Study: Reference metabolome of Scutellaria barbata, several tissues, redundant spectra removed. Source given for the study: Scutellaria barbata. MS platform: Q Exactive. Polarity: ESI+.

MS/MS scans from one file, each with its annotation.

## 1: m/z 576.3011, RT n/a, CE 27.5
  67.055;62 C5H7+
  79.055;88 C6H7+
  81.071;59 C6H9+
  91.055;86 C7H7+
  93.070;100 C7H9+
  95.086;57 C7H11+
  105.070;89 C8H9+
  119.086;65 C9H11+
  135.117;52 C10H15+
  138.055;100
Result: Composition C27H46NO12+; not identified further.

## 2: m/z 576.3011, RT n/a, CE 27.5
  67.055;62 C5H7+
  79.055;88 C6H7+
  81.071;59 C6H9+
  91.055;86 C7H7+
  93.070;100 C7H9+
  95.086;57 C7H11+
  105.070;89 C8H9+
  119.086;65 C9H11+
  135.117;52 C10H15+
  138.055;100
Result: Composition C27H46NO12+; not identified further.

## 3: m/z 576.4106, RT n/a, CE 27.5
  57.071;74 C4H9+
  89.060;100 C4H9O2+
  104.107;35
  121.065;40 C8H9O+
  133.086;63 C6H13O3+
  177.112;27 C8H17O4+
  233.189;25 C16H25O+
  277.216;35 C18H29O2+
  459.430;40
  559.383;21 C30H55O9+ loss of NH3
Result: Composition C30H58NO9+; not identified further.

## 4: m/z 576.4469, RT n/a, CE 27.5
  57.071;39 C4H9+
  67.055;43 C5H7+
  69.071;43 C5H9+
  81.034;100 C5H5O+
  81.071;51 C6H9+
  95.050;46 C6H7O+
  95.086;40 C7H11+
  105.070;46 C8H9+
  267.158;98
  313.274;93 C19H37O3+
Result: Ion C31H62NO8+, likely [M+NH4]+ of C31H58O8; structure open.

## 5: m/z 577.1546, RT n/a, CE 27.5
  177.091;8 C11H13O2+
  203.070;14 C12H11O3+
  217.086;10 C13H13O3+
  227.106;6 C15H15O2+
  269.153;7 C18H21O2+
  271.060;11 C15H11O5+
  299.056;8 C16H11O6+
  300.063;13 C16H12O6+•
  311.164;47 C20H23O3+
  315.086;100 C17H15O6+
Result: Ion C27H29O14+, likely [M+H]+ of C27H28O14; structure open.

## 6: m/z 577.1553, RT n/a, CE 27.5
  119.049;4 C8H7O+
  139.002;5
  257.044;37 C14H9O5+
  285.039;27 C15H9O6+
  286.047;9
  287.055;21 C15H11O6+
  383.112;100 C21H19O7+
  384.115;3
  401.123;18 C21H21O8+
  559.145;5 C27H27O13+ loss of H2O
Result: Ion C27H29O14+, likely [M+H]+ of C27H28O14; structure open.

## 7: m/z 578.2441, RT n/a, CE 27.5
  83.050;40 C5H7O+
  85.029;100 C4H5O2+
  87.008;7 C3H3O3+
  97.029;11 C5H5O2+
  105.019;12 C3H5O4+
  111.044;25 C6H7O2+
  127.039;19 C6H7O3+
  129.055;13 C6H9O3+
  171.065;89 C8H11O4+
  231.086;14 C10H15O6+
Result: Ion C25H40NO14+, likely [M+NH4]+ of C25H36O14; structure open.

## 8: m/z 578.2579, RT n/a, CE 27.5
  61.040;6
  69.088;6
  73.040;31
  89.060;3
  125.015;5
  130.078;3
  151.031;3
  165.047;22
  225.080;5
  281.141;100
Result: No confident match or formula.
